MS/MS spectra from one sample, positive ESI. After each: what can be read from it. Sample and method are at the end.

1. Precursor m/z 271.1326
• 81.034 = 0.01 (C5H5O+)
• 81.071 = 0.02 (C6H9+)
• 83.086 = 0.01 (C6H11+)
• 85.065 = 0.08 (C5H9O+)
• 91.055 = 0.03 (C7H7+)
• 95.086 = 0.02 (C7H11+)
• 97.101 = 0.01
• 105.034 = 0.01 (C7H5O+)
• 105.070 = 0.01
• 109.102 = 0.01 (C8H13+)
• 112.076 = 0.04
• 115.054 = 0.01
• 117.070 = 0.03 (C9H9+)
• 127.076 = 0.23 (C7H11O2+)
• 140.071 = 0.02
• 141.070 = 0.01 (C11H9+)
• 143.049 = 0.01
• 145.065 = 0.08 (C10H9O+)
• 159.080 = 0.01
• 165.089 = 0.01
• 169.065 = 0.01 (C12H9O+)
• 171.044 = 0.17 (C11H7O2+)
• 187.075 = 0.02 (C12H11O2+)
• 189.055 = 0.01 (C11H9O3+)
• 193.086 = 0.04 (C11H13O3+)
• 212.148 = 0.01
• 215.143 = 0.01 (C15H19O+)
• 225.144 = 0.01
• 230.158 = 0.01
• 271.133 = 1.00 (precursor)
Which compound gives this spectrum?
C17H19O3+; most likely C17H18O3 as [M+H]+. No structure assigned. Likely class: Pyrans. Eluted at 380 s.

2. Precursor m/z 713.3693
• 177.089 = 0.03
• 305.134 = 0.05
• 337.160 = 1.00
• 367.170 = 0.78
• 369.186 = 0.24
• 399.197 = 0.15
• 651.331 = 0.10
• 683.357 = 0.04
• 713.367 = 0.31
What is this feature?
Unassigned. Eluted at 372 s.

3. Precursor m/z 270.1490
• 86.097 = 0.03
• 103.055 = 0.05 (C8H7+)
• 107.050 = 0.03
• 121.089 = 0.22 (C8H11N+•)
• 122.097 = 0.07 (C8H12N+)
• 131.049 = 0.08 (C9H7O+)
• 134.097 = 0.05 (C9H12N+)
• 146.096 = 0.06 (C10H12N+)
• 183.149 = 0.04
• 211.144 = 0.14
• 224.144 = 1.00 (C16H18N+)
• 229.156 = 0.13
• 270.149 = 0.39 (precursor)
Identity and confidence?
C17H20NO2+; most likely C17H19NO2 as [M+H]+. No structure assigned. Likely class: Carboxylic acids and derivatives. Eluted at 378 s.
Chance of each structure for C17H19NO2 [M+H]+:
  Cc1cc(C)cc(NC(Cc2ccccc2)C(=O)O)c1 (in silico) 12%
  2-(3,4-dimethylanilino)-3-phenylpropanoic acid, Cc1ccc(NC(Cc2ccccc2)C(=O)O)cc1C 3%
  2-(2,6-dimethylanilino)-3-phenylpropanoic acid, Cc1cccc(C)c1NC(Cc1ccccc1)C(=O)O 3%
  not listed 82%

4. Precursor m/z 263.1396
• 79.980 = 0.01
• 81.071 = 0.01 (C6H9+)
• 86.097 = 0.02 (C5H12N+)
• 87.100 = 0.01
• 91.055 = 0.15 (C7H7+)
• 93.070 = 0.01 (C7H9+)
• 99.045 = 0.02 (C5H7O2+)
• 104.053 = 0.01
• 105.034 = 0.02 (C7H5O+)
• 105.070 = 0.01 (C8H9+)
• 107.050 = 0.02 (C7H7O+)
• 107.086 = 0.01 (C8H11+)
• 115.054 = 0.01 (C9H7+)
• 116.071 = 0.05 (C5H10NO2+)
• 120.081 = 0.11 (C8H10N+)
• 121.085 = 0.01
• 122.088 = 0.01
• 129.070 = 0.01 (C10H9+)
• 136.076 = 0.09 (C8H10NO+)
• 143.086 = 0.01 (C11H11+)
• 145.064 = 0.01 (C10H9O+)
• 149.133 = 0.01 (C11H17+)
• 157.098 = 0.01 (C7H13N2O2+)
• 166.086 = 0.06 (C9H12NO2+)
• 171.081 = 0.01 (C12H11O+)
• 178.122 = 0.01 (C11H16NO+)
• 190.123 = 0.02 (C12H16NO+)
• 199.077 = 0.01 (C13H11O2+)
• 217.135 = 0.04
• 218.119 = 0.01 (C13H16NO2+)
• 222.155 = 0.01
• 231.102 = 0.13
• 235.144 = 0.03 (C13H19N2O2+)
• 245.094 = 0.01
• 249.111 = 0.01
• 263.139 = 1.00 (precursor)
Identity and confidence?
The ion is C14H19N2O3+. Likely class: Carboxylic acids and derivatives. Eluted at 374 s.

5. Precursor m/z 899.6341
• 76.040 = 0.05 (C2H6NO2+)
• 135.117 = 0.03
• 158.081 = 0.04
• 211.148 = 0.03
• 215.180 = 0.06 (C16H23+)
• 321.258 = 0.11 (C24H33+)
• 339.268 = 0.18 (C24H35O+)
• 414.301 = 1.00 (C26H40NO3+)
• 432.311 = 0.17 (C26H42NO4+)
• 450.321 = 0.10 (C26H44NO5+)
What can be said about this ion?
The ion is C52H87N2O10+. Likely class: Steroids and steroid derivatives. Eluted at 364 s.
Chance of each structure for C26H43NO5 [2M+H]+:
  glycodeoxycholic acid, CC(CCC(=O)NCC(=O)O)C1CCC2C3CCC4CC(O)CCC4(C)C3CC(O)C12C 30%
  Glycoursodeoxycholic acid, CC(CCC(=O)NCC(=O)O)C1CCC2C3C(O)CC4CC(O)CCC4(C)C3CCC12C 29%
  Glycohyodeoxycholic acid, CC(CCC(=O)NCC(=O)O)C1CCC2C3CC(O)C4CC(O)CCC4(C)C3CCC12C 4%
  not listed 37%

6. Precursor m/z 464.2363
• 81.071 = 0.02
• 86.097 = 0.03 (C5H12N+)
• 90.056 = 0.12 (C3H8NO2+)
• 95.086 = 0.02
• 121.101 = 0.02
• 135.117 = 0.02
• 147.117 = 0.02
• 153.052 = 0.02 (C6H10NaO3+)
• 159.116 = 0.02
• 172.097 = 0.03 (C8H14NO3+)
• 187.148 = 0.02
• 194.081 = 0.03 (C10H12NO3+)
• 211.148 = 0.03 (C16H19+)
• 213.164 = 0.02
• 215.180 = 0.03 (C16H23+)
• 225.163 = 0.03 (C17H21+)
• 229.158 = 0.02 (C16H21O+)
• 235.143 = 0.02 (C11H20N2NaO2+)
• 252.121 = 0.56
• 261.157 = 0.33 (C13H22N2NaO2+)
• 263.136 = 0.02 (C12H20N2NaO3+)
• 266.136 = 0.25
• 271.166 = 0.07
• 275.173 = 0.09 (C14H24N2NaO2+)
• 289.152 = 0.07 (C14H22N2NaO3+)
• 303.168 = 0.02
• 319.166 = 0.08
• 321.196 = 0.02
• 321.258 = 0.08
• 335.238 = 0.04
• 339.268 = 0.11
• 351.153 = 0.27 (C15H24N2NaO6+)
• 365.168 = 0.10 (C16H26N2NaO6+)
• 420.210 = 0.04 (C19H31N3NaO6+)
• 428.317 = 0.29
• 464.236 = 1.00 (precursor)
Which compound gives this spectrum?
The ion is C21H35N3NaO7+. Another ion of the same compound would help confirm this. Eluted at 369 s.

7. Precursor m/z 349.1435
• 91.055 = 0.05 (C7H7+)
• 105.034 = 0.28 (C7H5O+)
• 105.070 = 1.00 (C8H9+)
• 134.097 = 0.04
• 155.086 = 0.08 (C12H11+)
• 183.081 = 0.07 (C13H11O+)
• 190.159 = 0.57
• 211.076 = 0.08 (C14H11O2+)
• 285.128 = 0.10 (C21H17O+)
• 303.139 = 0.06 (C21H19O2+)
What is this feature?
The ion is C22H21O4+. Eluted at 381 s.

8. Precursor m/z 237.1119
• 83.050 = 0.04 (C5H7O+)
• 105.034 = 0.04 (C7H5O+)
• 110.072 = 0.03
• 111.044 = 0.18 (C6H7O2+)
• 117.070 = 0.03
• 120.081 = 0.10
• 125.060 = 0.06 (C7H9O2+)
• 153.055 = 0.19 (C8H9O3+)
• 163.112 = 0.05 (C11H15O+)
• 165.049 = 0.07
• 166.087 = 0.05
• 181.050 = 0.06 (C9H9O4+)
• 181.122 = 0.09 (C11H17O2+)
• 191.105 = 0.16
• 193.081 = 0.06
• 195.114 = 0.14
• 196.116 = 0.68
• 209.117 = 1.00 (C12H17O3+)
• 219.100 = 0.03
• 237.114 = 0.08 (precursor)
Which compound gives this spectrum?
The ion is C13H17O4+. Eluted at 367 s.
Chance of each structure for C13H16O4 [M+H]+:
  CC1(C)CC(=O)C2=C(C1)OC1OC(=O)CC21C 11%
  CC1(C)CC(=O)C2=C(C1)OC1(CCC(=O)O1)C2 6%
  not listed 83%

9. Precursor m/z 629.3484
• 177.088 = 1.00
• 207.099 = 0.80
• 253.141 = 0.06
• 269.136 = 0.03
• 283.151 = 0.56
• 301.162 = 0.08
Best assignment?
No annotation. Eluted at 369 s.

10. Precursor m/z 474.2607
• 81.071 = 0.08 (C6H9+)
• 83.086 = 0.08 (C6H11+)
• 86.097 = 0.04
• 93.070 = 0.05 (C7H9+)
• 95.086 = 0.09 (C7H11+)
• 97.102 = 0.07 (C7H13+)
• 107.086 = 0.04
• 109.102 = 0.04 (C8H13+)
• 120.966 = 0.80
• 121.101 = 0.07 (C9H13+)
• 123.117 = 0.03
• 135.117 = 0.06 (C10H15+)
• 145.998 = 0.03
• 149.133 = 0.05 (C11H17+)
• 163.073 = 0.15 (C8H12NaO2+)
• 164.008 = 0.71 (C2H8NNaO4P+)
• 177.089 = 0.26 (C9H14NaO2+)
• 195.003 = 0.04 (C3H9NaO6P+)
• 195.099 = 0.04
• 207.099 = 0.17 (C10H16NaO3+)
• 209.116 = 0.03
• 239.126 = 0.07 (C11H20NaO4+)
• 253.141 = 0.04 (C12H22NaO4+)
• 283.151 = 0.06
• 311.258 = 1.00 (C19H35O3+)
• 333.241 = 0.09 (C19H34NaO3+)
• 431.217 = 0.78 (C19H37NaO7P+)
• 474.258 = 0.37 (precursor)
What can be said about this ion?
C21H42NNaO7P+; most likely C21H42NO7P as [M+Na]+. No structure assigned. Likely class: Glycerophospholipids. Eluted at 373 s.

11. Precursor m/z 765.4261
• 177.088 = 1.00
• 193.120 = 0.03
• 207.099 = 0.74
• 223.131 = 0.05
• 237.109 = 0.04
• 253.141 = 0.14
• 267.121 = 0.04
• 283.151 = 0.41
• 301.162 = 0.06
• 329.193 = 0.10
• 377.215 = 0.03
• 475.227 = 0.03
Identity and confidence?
No confident match or formula. Eluted at 370 s.

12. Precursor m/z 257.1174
• 81.034 = 0.01
• 91.055 = 0.04 (C7H7+)
• 98.061 = 0.01
• 113.060 = 0.31 (C6H9O2+)
• 115.054 = 0.01 (C9H7+)
• 117.070 = 0.03 (C9H9+)
• 141.070 = 0.01
• 143.049 = 0.01
• 145.065 = 0.09 (C10H9O+)
• 159.081 = 0.01 (C11H11O+)
• 169.065 = 0.01
• 171.044 = 0.22 (C11H7O2+)
• 179.070 = 0.05 (C10H11O3+)
• 187.075 = 0.03 (C12H11O2+)
• 189.055 = 0.01 (C11H9O3+)
• 201.127 = 0.02 (C14H17O+)
• 257.117 = 1.00 (precursor)
What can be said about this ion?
The ion is C16H17O3+. Likely class: Pyrans. Eluted at 372 s.

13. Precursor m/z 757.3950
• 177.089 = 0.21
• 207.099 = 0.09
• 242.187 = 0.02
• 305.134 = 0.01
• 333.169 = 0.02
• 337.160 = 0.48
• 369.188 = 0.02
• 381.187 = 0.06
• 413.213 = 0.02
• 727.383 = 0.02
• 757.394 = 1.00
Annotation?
No annotation. Eluted at 366 s.

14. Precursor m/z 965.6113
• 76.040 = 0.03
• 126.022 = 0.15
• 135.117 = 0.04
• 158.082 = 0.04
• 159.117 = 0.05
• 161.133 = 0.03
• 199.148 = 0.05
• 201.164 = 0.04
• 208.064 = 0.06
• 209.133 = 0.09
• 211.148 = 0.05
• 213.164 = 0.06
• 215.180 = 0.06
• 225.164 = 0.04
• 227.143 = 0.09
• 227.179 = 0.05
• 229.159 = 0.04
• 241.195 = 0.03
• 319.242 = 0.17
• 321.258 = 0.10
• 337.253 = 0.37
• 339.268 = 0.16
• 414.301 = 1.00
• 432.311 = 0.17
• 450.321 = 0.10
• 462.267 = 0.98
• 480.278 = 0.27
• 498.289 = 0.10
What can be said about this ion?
Not annotated. Eluted at 364 s.

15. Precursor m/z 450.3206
• 76.039 = 0.12 (C2H6NO2+)
• 81.070 = 0.04 (C6H9+)
• 95.085 = 0.04 (C7H11+)
• 107.086 = 0.06 (C8H11+)
• 109.102 = 0.04 (C8H13+)
• 119.086 = 0.04
• 121.101 = 0.05 (C9H13+)
• 133.101 = 0.05 (C10H13+)
• 135.117 = 0.08 (C10H15+)
• 147.117 = 0.06 (C11H15+)
• 149.133 = 0.05 (C11H17+)
• 158.081 = 0.09 (C7H12NO3+)
• 159.117 = 0.05 (C12H15+)
• 161.133 = 0.08 (C12H17+)
• 165.088 = 0.06
• 175.148 = 0.05 (C13H19+)
• 177.088 = 0.11
• 195.099 = 0.04
• 201.164 = 0.08 (C15H21+)
• 203.143 = 0.04
• 207.099 = 0.07
• 211.148 = 0.08 (C16H19+)
• 213.164 = 0.04 (C16H21+)
• 215.180 = 0.11 (C16H23+)
• 225.164 = 0.05 (C17H21+)
• 229.159 = 0.07 (C16H21O+)
• 229.195 = 0.05 (C17H25+)
• 243.175 = 0.04
• 245.164 = 0.06
• 321.258 = 0.24 (C24H33+)
• 339.268 = 0.32 (C24H35O+)
• 358.249 = 0.07
• 404.255 = 0.24 (C24H36O5+•)
• 409.175 = 0.04
• 414.300 = 1.00 (C26H40NO3+)
• 432.249 = 0.05
Best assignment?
Glycoursodeoxycholic acid, CC(CCC(=O)NCC(=O)O)C1CCC2C3C(O)CC4CC(O)CCC4(C)C3CCC12C or a close isomer (C26H43NO5, [M+H]+). Likely class: Steroids and steroid derivatives. Eluted at 370 s.
Chance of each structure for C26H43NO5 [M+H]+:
  glycodeoxycholic acid, CC(CCC(=O)NCC(=O)O)C1CCC2C3CCC4CC(O)CCC4(C)C3CC(O)C12C 30%
  Glycoursodeoxycholic acid, CC(CCC(=O)NCC(=O)O)C1CCC2C3C(O)CC4CC(O)CCC4(C)C3CCC12C 11%
  not listed 59%

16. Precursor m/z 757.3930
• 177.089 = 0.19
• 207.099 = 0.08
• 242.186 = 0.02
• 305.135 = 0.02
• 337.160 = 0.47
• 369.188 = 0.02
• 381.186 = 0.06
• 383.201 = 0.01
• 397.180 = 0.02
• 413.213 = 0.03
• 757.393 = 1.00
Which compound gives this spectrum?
Not annotated. Eluted at 367 s.

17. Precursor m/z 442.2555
• 86.097 = 0.47 (C5H12N+)
• 123.117 = 0.10 (C9H15+)
• 126.092 = 0.28 (C7H12NO+)
• 132.102 = 0.06 (C6H14NO2+)
• 140.107 = 0.44 (C8H14NO+)
• 143.082 = 0.70 (C6H11N2O2+)
• 157.097 = 0.37 (C7H13N2O2+)
• 167.118 = 0.07 (C9H15N2O+)
• 169.097 = 0.08 (C8H13N2O2+)
• 170.081 = 0.08 (C8H12NO3+)
• 184.097 = 0.15 (C9H14NO3+)
• 189.087 = 0.12 (C7H13N2O4+)
• 193.134 = 0.21 (C11H17N2O+)
• 197.092 = 0.12 (C9H13N2O3+)
• 203.103 = 0.09 (C8H15N2O4+)
• 207.149 = 0.10 (C12H19N2O+)
• 211.108 = 0.07 (C10H15N2O3+)
• 211.144 = 1.00 (C11H19N2O2+)
• 221.165 = 0.08 (C13H21N2O+)
• 222.149 = 0.08 (C13H20NO2+)
• 225.160 = 0.32 (C12H21N2O2+)
• 237.160 = 0.21 (C13H21N2O2+)
• 239.139 = 0.14 (C12H19N2O3+)
• 247.145 = 0.06 (C14H19N2O2+)
• 249.196 = 0.09 (C15H25N2O+)
• 257.150 = 0.61 (C12H21N2O4+)
• 265.155 = 0.22 (C14H21N2O3+)
• 267.134 = 0.22 (C13H19N2O4+)
• 271.165 = 0.25 (C13H23N2O4+)
• 279.171 = 0.07 (C15H23N2O3+)
• 281.150 = 0.12 (C14H21N2O4+)
• 297.197 = 0.12 (C19H25N2O+)
• 311.160 = 0.08 (C15H23N2O5+)
• 352.223 = 0.41 (C18H30N3O4+)
• 396.250 = 0.06 (C20H34N3O5+)
• 398.229 = 1.00 (C19H32N3O6+)
Which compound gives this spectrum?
The ion is C21H36N3O7+. Eluted at 370 s.

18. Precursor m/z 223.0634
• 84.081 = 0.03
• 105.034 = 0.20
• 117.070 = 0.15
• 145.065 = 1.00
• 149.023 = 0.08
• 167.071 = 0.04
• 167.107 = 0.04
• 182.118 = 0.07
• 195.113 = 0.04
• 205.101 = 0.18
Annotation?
No confident match or formula. Eluted at 384 s.

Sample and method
Source: Alteromonas
Mass spectrometer: Q Exactive
Sample: medium: iron-supplemented medium; genotype: wild type; extract: PPL SPE, not acidified
Project: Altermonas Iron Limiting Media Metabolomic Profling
